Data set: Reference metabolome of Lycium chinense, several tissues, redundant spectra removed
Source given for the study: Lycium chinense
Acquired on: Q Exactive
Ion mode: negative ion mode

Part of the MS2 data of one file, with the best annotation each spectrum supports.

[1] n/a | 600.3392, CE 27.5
57.035 = 1
59.014 = 10 <C2H3O2->
61.988 = 1
71.014 = 25 <C3H3O2->
72.993 = 1
73.029 = 2
78.959 = 1
83.014 = 1
85.030 = 4 <C4H5O2->
88.040 = 71 <C3H6NO2->
89.025 = 3 <C3H5O3->
95.014 = 1
99.009 = 1
101.025 = 6 <C4H5O3->
113.025 = 4 <C5H5O3->
114.020 = 1
115.004 = 15 <C4H3O4->
119.035 = 1
132.030 = 27 <C4H6NO4->
161.046 = 2
307.264 = 1
422.292 = 2
484.328 = 7 <C26H46NO7->
485.312 = 10
556.352 = 2
582.327 = 1
600.339 = 100 <C30H50NO11- (precursor)>
Assignment: Best ion formula, uncertain: C30H50NO11-. Confidence 0.65.

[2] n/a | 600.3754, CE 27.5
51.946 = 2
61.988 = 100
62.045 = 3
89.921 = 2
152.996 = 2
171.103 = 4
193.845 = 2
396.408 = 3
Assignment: No annotation.

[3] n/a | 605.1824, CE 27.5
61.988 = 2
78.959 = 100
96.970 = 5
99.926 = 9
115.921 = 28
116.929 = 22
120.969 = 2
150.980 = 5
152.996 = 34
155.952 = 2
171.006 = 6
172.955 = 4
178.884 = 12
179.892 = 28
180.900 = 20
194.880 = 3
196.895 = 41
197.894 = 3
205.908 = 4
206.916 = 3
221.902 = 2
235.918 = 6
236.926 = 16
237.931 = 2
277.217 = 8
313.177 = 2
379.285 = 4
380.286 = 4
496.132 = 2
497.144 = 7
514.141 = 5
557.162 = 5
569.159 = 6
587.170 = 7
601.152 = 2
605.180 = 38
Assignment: No annotation.

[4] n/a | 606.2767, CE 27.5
57.034 = 2
59.014 = 100 <C2H3O2->
61.988 = 5
69.034 = 2
71.014 = 15 <C3H3O2->
73.029 = 14 <C3H5O2->
83.014 = 5 <C4H3O2->
85.030 = 22 <C4H5O2->
89.025 = 6 <C3H5O3->
97.030 = 4
99.045 = 4
101.024 = 11 <C4H5O3->
113.025 = 9 <C5H5O3->
119.035 = 2
119.050 = 2
138.056 = 2
161.045 = 2
191.056 = 4
207.139 = 9 <C13H19O2->
209.118 = 12 <C12H17O3->
225.150 = 13 <C13H21O3->
227.129 = 55 <C12H19O4->
251.129 = 5
269.139 = 19 <C14H21O5->
282.114 = 5 <C17H16NO3->
287.150 = 84 <C14H23O6->
288.153 = 3
311.149 = 3
329.161 = 7 <C16H25O7->
359.171 = 5
389.182 = 22 <C18H29O9->
449.203 = 44 <C20H33O11->
450.207 = 4
588.266 = 31 <C27H42NO13->
589.268 = 5
606.276 = 85 <C27H44NO14- (precursor)>
Assignment: Best ion formula, uncertain: C27H44NO14-. Confidence 0.66.

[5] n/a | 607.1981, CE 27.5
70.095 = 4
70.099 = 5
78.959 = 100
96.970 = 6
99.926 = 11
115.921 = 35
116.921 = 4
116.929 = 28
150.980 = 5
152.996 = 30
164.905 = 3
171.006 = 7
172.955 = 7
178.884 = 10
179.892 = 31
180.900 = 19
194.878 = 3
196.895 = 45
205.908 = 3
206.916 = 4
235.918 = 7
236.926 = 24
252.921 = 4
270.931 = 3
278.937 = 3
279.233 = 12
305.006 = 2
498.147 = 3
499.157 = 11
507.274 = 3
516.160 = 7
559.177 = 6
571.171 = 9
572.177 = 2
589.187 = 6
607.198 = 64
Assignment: No confident match or formula.

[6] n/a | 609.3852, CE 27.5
53.936 = 1
55.019 = 3 <C3H3O->
57.034 = 2 <C3H5O->
58.006 = 1
59.014 = 18 <C2H3O2->
61.988 = 1
71.014 = 27 <C3H3O2->
72.993 = 1 <C2HO3->
73.030 = 9 <C3H5O2->
78.887 = 1
78.959 = 1
83.014 = 5 <C4H3O2->
85.030 = 16 <C4H5O2->
86.001 = 1
87.009 = 2 <C3H3O3->
89.024 = 6 <C3H5O3->
95.014 = 3 <C5H3O2->
97.029 = 1
99.009 = 3 <C4H3O3->
101.024 = 16 <C4H5O3->
111.009 = 3 <C5H3O3->
113.025 = 10 <C5H5O3->
119.035 = 2 <C4H7O4->
125.024 = 1
129.019 = 1 <C5H5O4->
141.020 = 1 <C6H5O4->
152.995 = 1
159.030 = 1 <C6H7O5->
161.045 = 3 <C6H9O5->
447.274 = 1
447.333 = 9 <C24H47O7->
448.332 = 1
609.385 = 100 <C30H57O12- (precursor)>
Assignment: Ion C30H57O12-, likely [M-H]- of C30H58O12; structure open. Confidence 0.99.

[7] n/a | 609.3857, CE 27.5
55.019 = 3 <C3H3O->
57.035 = 2 <C3H5O->
58.006 = 1
59.014 = 14 <C2H3O2->
61.988 = 1
69.035 = 1
69.957 = 1
69.961 = 1
71.014 = 24 <C3H3O2->
72.993 = 1 <C2HO3->
73.030 = 8 <C3H5O2->
75.009 = 1
78.959 = 1
83.014 = 7 <C4H3O2->
85.030 = 15 <C4H5O2->
86.001 = 1
87.009 = 2 <C3H3O3->
89.025 = 2 <C3H5O3->
95.014 = 2 <C5H3O2->
97.029 = 1 <C5H5O2->
99.009 = 3 <C4H3O3->
101.024 = 18 <C4H5O3->
111.009 = 6 <C5H3O3->
113.024 = 8 <C5H5O3->
119.035 = 1
125.025 = 1
129.019 = 1 <C5H5O4->
141.019 = 1 <C6H5O4->
143.035 = 1
152.995 = 1
159.030 = 1 <C6H7O5->
161.045 = 2 <C6H9O5->
447.332 = 12
448.337 = 1
609.385 = 100 <C30H57O12- (precursor)>
Assignment: Ion C30H57O12-, likely [M-H]- of C30H58O12; structure open. Confidence 0.99.

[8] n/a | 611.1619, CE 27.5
61.988 = 51
71.014 = 7 <C3H3O2->
81.035 = 12 <C5H5O->
83.014 = 12 <C4H3O2->
93.035 = 5 <C6H5O->
95.050 = 7 <C6H7O->
97.030 = 10 <C5H5O2->
99.045 = 6 <C5H7O2->
109.029 = 5 <C6H5O2->
113.024 = 5 <C5H5O3->
121.030 = 6 <C7H5O2->
123.045 = 29 <C7H7O2->
125.025 = 34 <C6H5O3->
135.045 = 5 <C8H7O2->
137.025 = 14 <C7H5O3->
139.041 = 5 <C7H7O3->
151.040 = 7 <C8H7O3->
167.035 = 50 <C8H7O4->
179.035 = 11 <C9H7O4->
191.056 = 5
197.046 = 15 <C9H9O5->
209.045 = 100 <C10H9O5->
239.056 = 79 <C11H11O6->
243.171 = 9
269.067 = 31 <C12H13O7->
311.078 = 7 <C14H15O8->
329.088 = 15 <C14H17O9->
341.087 = 7
359.099 = 5 <C15H19O10->
371.077 = 38
401.088 = 29 <C20H17O9->
431.096 = 7
449.123 = 5
473.110 = 5 <C23H21O11->
491.119 = 13
611.158 = 9 <C27H31O16- (precursor)>
Assignment: Ion formula C27H31O16-; adduct and structure open. Confidence 1.00.

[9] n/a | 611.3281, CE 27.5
55.019 = 2 <C3H3O->
57.034 = 1 <C3H5O->
58.006 = 1
59.014 = 16 <C2H3O2->
61.988 = 2
71.014 = 22 <C3H3O2->
72.993 = 1 <C2HO3->
73.030 = 7 <C3H5O2->
83.014 = 4 <C4H3O2->
85.030 = 10 <C4H5O2->
86.001 = 1
87.009 = 2 <C3H3O3->
89.024 = 5 <C3H5O3->
95.014 = 2 <C5H3O2->
97.029 = 1 <C5H5O2->
99.009 = 2 <C4H3O3->
99.081 = 1 <C6H11O->
101.024 = 17 <C4H5O3->
111.009 = 1 <C5H3O3->
113.025 = 7 <C5H5O3->
119.035 = 1 <C4H7O4->
129.019 = 1
159.030 = 1
161.045 = 2 <C6H9O5->
191.058 = 1
223.206 = 1
239.200 = 1
269.212 = 2
287.223 = 3 <C16H31O4->
431.265 = 11 <C22H39O8->
432.320 = 1
449.272 = 3
502.921 = 1
560.805 = 1
593.317 = 8
611.328 = 100 <C28H51O14- (precursor)>
Assignment: Ion formula C28H51O14-; adduct and structure open. Confidence 0.99.

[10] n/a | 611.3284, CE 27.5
55.019 = 2 <C3H3O->
57.034 = 1 <C3H5O->
57.987 = 1
58.006 = 1
59.014 = 30 <C2H3O2->
69.034 = 1
71.014 = 20 <C3H3O2->
72.993 = 1
73.030 = 7 <C3H5O2->
83.014 = 4 <C4H3O2->
85.030 = 10 <C4H5O2->
87.008 = 1
89.025 = 6 <C3H5O3->
95.014 = 2 <C5H3O2->
97.030 = 1
99.009 = 2 <C4H3O3->
101.024 = 17 <C4H5O3->
111.009 = 1
113.025 = 7 <C5H5O3->
119.036 = 1
125.024 = 1 <C6H5O3->
129.020 = 1
135.944 = 1
143.035 = 1 <C6H7O4->
159.029 = 1
161.045 = 4 <C6H9O5->
389.255 = 3 <C20H37O7->
431.266 = 1
551.308 = 4 <C26H47O12->
593.318 = 4
611.328 = 100 <C28H51O14- (precursor)>
Assignment: Ion formula C28H51O14-; adduct and structure open. Confidence 0.99.

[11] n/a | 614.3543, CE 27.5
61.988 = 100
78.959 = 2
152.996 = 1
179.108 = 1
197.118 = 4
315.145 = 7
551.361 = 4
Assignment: No confident match or formula.

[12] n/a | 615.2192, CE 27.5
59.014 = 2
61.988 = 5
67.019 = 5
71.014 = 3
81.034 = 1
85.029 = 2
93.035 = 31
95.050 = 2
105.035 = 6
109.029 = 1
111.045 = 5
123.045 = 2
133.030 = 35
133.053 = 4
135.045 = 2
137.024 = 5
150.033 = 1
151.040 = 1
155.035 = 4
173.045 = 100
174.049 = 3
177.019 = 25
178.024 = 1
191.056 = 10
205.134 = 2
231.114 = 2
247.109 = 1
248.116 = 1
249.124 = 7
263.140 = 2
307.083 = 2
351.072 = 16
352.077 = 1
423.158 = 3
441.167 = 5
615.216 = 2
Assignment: Unassigned.

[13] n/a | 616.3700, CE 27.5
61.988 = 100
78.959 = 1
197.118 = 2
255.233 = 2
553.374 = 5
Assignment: Unassigned.

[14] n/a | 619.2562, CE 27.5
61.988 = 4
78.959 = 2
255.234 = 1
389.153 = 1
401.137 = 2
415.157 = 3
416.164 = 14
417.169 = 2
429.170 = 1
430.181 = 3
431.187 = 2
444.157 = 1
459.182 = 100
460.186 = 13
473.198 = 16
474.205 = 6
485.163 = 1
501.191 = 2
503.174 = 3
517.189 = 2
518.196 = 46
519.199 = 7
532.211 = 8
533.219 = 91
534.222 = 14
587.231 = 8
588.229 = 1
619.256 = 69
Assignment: Unassigned.

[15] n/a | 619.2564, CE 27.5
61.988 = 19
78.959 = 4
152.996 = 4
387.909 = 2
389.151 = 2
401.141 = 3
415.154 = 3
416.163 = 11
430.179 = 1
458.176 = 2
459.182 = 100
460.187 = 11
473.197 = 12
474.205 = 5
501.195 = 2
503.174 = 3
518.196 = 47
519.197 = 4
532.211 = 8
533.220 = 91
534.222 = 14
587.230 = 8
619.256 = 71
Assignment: No confident match or formula.

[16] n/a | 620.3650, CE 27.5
55.019 = 1 <C3H3O->
57.035 = 1 <C3H5O->
59.014 = 8 <C2H3O2->
61.988 = 1
70.030 = 1 <C3H4NO->
71.014 = 9 <C3H3O2->
72.009 = 1 <C2H2NO2->
73.029 = 5 <C3H5O2->
83.014 = 3 <C4H3O2->
83.050 = 2 <C5H7O->
85.030 = 6 <C4H5O2->
86.001 = 1
86.025 = 2 <C3H4NO2->
87.009 = 1 <C3H3O3->
89.024 = 1 <C3H5O3->
95.014 = 1 <C5H3O2->
96.082 = 1 <C6H10N->
98.025 = 1 <C4H4NO2->
99.009 = 2 <C4H3O3->
101.024 = 11 <C4H5O3->
111.009 = 2 <C5H3O3->
113.025 = 3 <C5H5O3->
124.077 = 3 <C7H10NO->
159.030 = 1 <C6H7O5->
241.217 = 2 <C15H29O2->
286.238 = 1
312.254 = 1
328.249 = 1 <C18H34NO4->
366.300 = 1
403.267 = 1
414.323 = 2 <C23H44NO5->
431.262 = 2
449.272 = 2
490.304 = 1 <C24H44NO9->
576.372 = 3
620.365 = 100 <C30H54NO12- (precursor)>
Assignment: Best ion formula, uncertain: C30H54NO12-. Confidence 0.76.

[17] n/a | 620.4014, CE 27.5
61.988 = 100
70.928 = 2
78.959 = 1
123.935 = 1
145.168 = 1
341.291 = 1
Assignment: Unassigned.

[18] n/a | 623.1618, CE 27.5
59.014 = 4 <C2H3O2->
61.988 = 65
71.014 = 4 <C3H3O2->
73.029 = 1
80.965 = 2
85.029 = 2
87.009 = 1
88.988 = 2
89.024 = 2
97.029 = 1
101.024 = 1
109.029 = 2
121.029 = 3
165.019 = 9 <C8H5O4->
191.056 = 1
193.013 = 1
199.040 = 2
215.035 = 1
227.035 = 3
242.022 = 1
243.029 = 4
254.021 = 1
255.028 = 2
269.045 = 3
270.017 = 1
271.025 = 52
272.030 = 4
283.024 = 1
285.040 = 2
299.020 = 84
300.025 = 10
314.043 = 70 <C16H10O7-•>
315.050 = 30
316.057 = 2
460.177 = 2
623.161 = 100 <C28H31O16- (precursor)>
Assignment: Ion formula C28H31O16-; adduct and structure open. Likely class: Flavonoids. Confidence 1.00.
